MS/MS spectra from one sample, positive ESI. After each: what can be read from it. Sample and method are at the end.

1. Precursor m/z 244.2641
s, over 50%: 62.0595 [C2H8NO+]	244.2620 [C15H34NO+ precursor]
m, 10 to 50%: 57.0691 [C4H9+]	71.0857 [C5H11+]	85.0990
w, up to 10%: 58.0621	62.9593
Call: Likely formula C15H33NO ([M+H]+, ion C15H34NO+). (p = 0.99). Observed at 25.4 min.
Structure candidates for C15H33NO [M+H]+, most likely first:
  2-(tridecan-2-ylamino)ethanol, CCCCCCCCCCCC(C)NCCO: 0.16
  something else: 0.84

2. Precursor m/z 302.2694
s, over 50%: 57.0696 [C4H9+]	88.0758 [C4H10NO+]	241.2146 [C15H29O2+]
m, 10 to 50%: 56.0483 [C3H6N+]	71.0858 [C5H11+]	85.1025	106.0846	284.2553
w, up to 10%: 102.0568	302.2684 [C17H36NO3+ precursor]
Call: Likely formula C17H35NO3 ([M+H]+, ion C17H36NO3+). Class: Fatty Acyls. (p = 0.94). Observed at 25.8 min.
Structure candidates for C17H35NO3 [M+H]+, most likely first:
  N,N-bis(2-hydroxyethyl)tridecanamide, CCCCCCCCCCCCC(=O)N(CCO)CCO: 0.16
  something else: 0.84

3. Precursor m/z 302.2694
s, over 50%: 88.0746 [C4H10NO+]	106.0855 [C4H12NO2+]
m, 10 to 50%: 57.0700 [C4H9+]	241.2183
w, up to 10%: 71.0888	73.0250	85.1000 [C6H13+]	102.0537 [C4H8NO2+]	284.2616	302.2716
Call: Likely formula C17H35NO3 ([M+H]+, ion C17H36NO3+). Class: Fatty Acyls. (p = 0.96). Observed at 25.8 min.
Structure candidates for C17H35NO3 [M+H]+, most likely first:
  N,N-bis(2-hydroxyethyl)tridecanamide, CCCCCCCCCCCCC(=O)N(CCO)CCO: 0.16
  something else: 0.84

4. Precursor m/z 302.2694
s, over 50%: 106.0862 [C4H12NO2+]
m, 10 to 50%: 57.0699 [C4H9+]	83.0858 [C6H11+]	88.0750 [C4H10NO+]	197.1775	241.2126
w, up to 10%: 70.0597	81.0697 [C6H9+]	85.0998 [C6H13+]	240.2320 [C15H30NO+]
Call: Likely formula C17H35NO3 ([M+H]+, ion C17H36NO3+). Class: Fatty Acyls. (p = 0.96). Observed at 26.3 min.
Structure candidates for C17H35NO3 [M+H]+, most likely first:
  N,N-bis(2-hydroxyethyl)tridecanamide, CCCCCCCCCCCCC(=O)N(CCO)CCO: 0.48
  2-(2-hydroxyethylamino)ethyl tridecanoate, CCCCCCCCCCCCC(=O)OCCNCCO: 0.06
  something else: 0.46

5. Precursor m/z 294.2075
s, over 50%: 221.1160 [C13H17O3+]
m, 10 to 50%: 57.0681	137.0571	151.1083
w, up to 10%: 95.0825	151.1494
Call: The ion is C17H28NO3+. (p = 1.00). Observed at 26.6 min.

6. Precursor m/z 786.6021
s, over 50%: 184.0726 [C5H15NO4P+]
m, 10 to 50%: 86.0953 [C5H12N+]	124.9958
w, up to 10%: 60.0852	98.9867	165.1624	166.0552	184.1906	316.3101
Call: Level 3: PC 36:2 | C44H84NO8P | [M+H]+. Observed at 26.9 min.

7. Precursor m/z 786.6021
s, over 50%: 184.0742 [C12H10NO+]
m, 10 to 50%: 86.0966 [C5H12N+]	124.9974
w, up to 10%: 119.0837	183.2030	184.8344
Call: The ion is C44H85NO8P+. Class: Glycerophospholipids. (p = 1.00). Observed at 26.9 min.

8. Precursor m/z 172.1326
s, over 50%: 55.0554	109.0999 [C8H13+]
m, 10 to 50%: 67.0539 [C5H7+]	95.0847 [C7H11+]	137.0986
w, up to 10%: 111.0824	119.0831
Call: The ion is C9H18NO2+. (p = 1.00). Observed at 27.6 min.

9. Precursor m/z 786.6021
s, over 50%: 184.0734 [C5H15NO4P+]
m, 10 to 50%: 60.0820	86.0963 [C5H12N+]	124.9966
w, up to 10%: 71.0705	98.9798	104.1086	109.0954	119.0817	185.0701
Call: Fragments are those of a phosphatidylcholine. Mass fits PC 36:2, C44H84NO8P, as [M+H]+. Only the total of carbons and double bonds is known. Observed at 27.7 min.

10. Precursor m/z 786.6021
s, over 50%: 184.0731 [C5H15NO4P+]
m, 10 to 50%: 86.0969 [C5H12N+]	125.0005
w, up to 10%: 60.0774	80.9723	98.9842	166.0586
Call: phosphatidylcholine; PC 36:2; C44H84NO8P; [M+H]+. Observed at 27.9 min.

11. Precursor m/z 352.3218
s, over 50%: 81.0689 [C6H9+]	95.0845 [C7H11+]
m, 10 to 50%: 67.0536 [C5H7+]	71.0861 [C5H11+]	83.0485 [C5H7O+]	83.0865	97.0974	109.0980	149.1292	173.1264
Call: The ion is C22H42NO2+. (p = 0.99). Observed at 28.3 min.

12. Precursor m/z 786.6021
s, over 50%: 184.0731 [C5H15NO4P+]
m, 10 to 50%: 86.0967 [C5H12N+]	124.9982
w, up to 10%: 56.0476	60.0784	81.0668	98.9828	104.1030	166.0580
Call: PC 36:2, C44H84NO8P, [M+H]+; phosphatidylcholine by its class-specific fragments. Observed at 28.3 min.

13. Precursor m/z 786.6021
s, over 50%: 184.0730 [C5H15NO4P+]
m, 10 to 50%: 86.0963 [C5H12N+]	124.9979
w, up to 10%: 60.0800	71.0445	71.0741	104.1048	184.8541	504.3455
Call: Level 3: PC 36:2 | C44H84NO8P | [M+H]+. Only the total of carbons and double bonds is known. Observed at 28.8 min.

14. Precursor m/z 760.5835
s, over 50%: 184.0729 [C5H15NO4P+]
m, 10 to 50%: 86.0943	124.9989 [C2H6O4P+]
w, up to 10%: 55.0604	60.0811 [C3H10N+]	95.0889	104.1083	185.0651
Call: Lipid: PC 34:1 (C42H82NO8P, [M+H]+). Observed at 29.0 min.

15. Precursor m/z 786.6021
s, over 50%: 184.0728 [C5H15NO4P+]
m, 10 to 50%: 86.0957 [C5H12N+]	124.9989 [C2H6O4P+]
w, up to 10%: 60.0825	166.0612	167.0527	187.0588
Call: Lipid: PC 36:2 (C44H84NO8P, [M+H]+). Observed at 29.0 min.

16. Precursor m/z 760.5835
s, over 50%: 184.0723 [C5H15NO4P+]
m, 10 to 50%: 57.0710	86.0923
w, up to 10%: 60.0797 [C3H10N+]	81.0684	166.0713	185.0307	185.0804	342.0130
Call: phosphatidylcholine; PC 34:1; C42H82NO8P; [M+H]+. Observed at 29.0 min.

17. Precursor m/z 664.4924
s, over 50%: 57.0698 [C4H9+]	71.0858 [C5H11+]	81.0696 [C6H9+]	95.0843 [C7H11+]
m, 10 to 50%: 83.0834	85.1014 [C6H13+]	109.0951	151.1509	254.2464 [C16H32NO+]	523.4772
Call: The ion is C35H71NO8P+. Class: Glycerophospholipids. (p = 1.00). Observed at 29.1 min.

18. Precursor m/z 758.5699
s, over 50%: 184.0738 [C12H10NO+]
m, 10 to 50%: 71.0676	86.0968 [C5H12N+]	124.9976
w, up to 10%: 61.0856	184.9825	185.0432 [C8H9O5+]	298.3055
Call: Level 3: PC 34:2 | C42H80NO8P | [M+H]+. Observed at 29.2 min.

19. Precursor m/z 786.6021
s, over 50%: 184.0723 [C5H15NO4P+]
m, 10 to 50%: 86.0960 [C5H12N+]	124.9990 [C2H6O4P+]
w, up to 10%: 60.0810	71.0736	121.0992	125.0996	166.0633	185.0862
Call: [M+H]+ of PC 36:2, C44H84NO8P (rule-based lipid annotation). Sum composition; the individual chains are not resolved. Observed at 29.3 min.

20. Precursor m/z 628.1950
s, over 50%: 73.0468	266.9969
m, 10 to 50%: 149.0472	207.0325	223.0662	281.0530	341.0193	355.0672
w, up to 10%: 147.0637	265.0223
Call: No confident match or formula. Observed at 29.5 min.

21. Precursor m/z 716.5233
s, over 50%: 55.0543 [C4H7+]	83.0849 [C6H11+]
m, 10 to 50%: 73.0649 [C4H9O+]	81.0686 [C6H9+]	97.1018	137.1371	149.1323 [C11H17+]	195.1791	276.0047	311.2601 [C22H33N+•]
Call: Likely formula C39H74NO8P ([M+H]+, ion C39H75NO8P+). Class: Glycerophospholipids. (p = 1.00). Observed at 33.7 min.

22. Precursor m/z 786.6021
s, over 50%: 184.0727 [C5H15NO4P+]
m, 10 to 50%: 71.0700	86.0957 [C5H12N+]	124.9990 [C2H6O4P+]
w, up to 10%: 60.0783	70.0687	80.9788	98.9802
Call: PC 36:2, C44H84NO8P, [M+H]+; phosphatidylcholine by its class-specific fragments. Observed at 33.7 min.

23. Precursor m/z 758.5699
s, over 50%: 184.0728 [C5H15NO4P+]
m, 10 to 50%: 86.0970 [C5H12N+]	125.0005
w, up to 10%: 69.0669	83.0856	111.1053	113.1277	281.0487
Call: [M+H]+ of PC 34:2, C42H80NO8P (rule-based lipid annotation). Observed at 33.8 min.

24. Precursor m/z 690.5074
s, over 50%: 57.0715	69.0713	71.0838	81.0709	83.0858 [C6H11+]	95.0844 [C7H11+]	121.1001 [C9H13+]	549.4838 [C35H65O4+]
m, 10 to 50%: 97.1025	135.1171 [C10H15+]
Call: Level 3: PE 32:1 | C37H72NO8P | [M+H]+. Sum composition; the individual chains are not resolved. Observed at 34.1 min.

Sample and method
Source: Vibrio cholerae
Mass spectrometer: 6530A Q-TOF LC/MS
Strain: O1 El Tor A1552 smooth variant
Medium: Lysogeny Broth
Study: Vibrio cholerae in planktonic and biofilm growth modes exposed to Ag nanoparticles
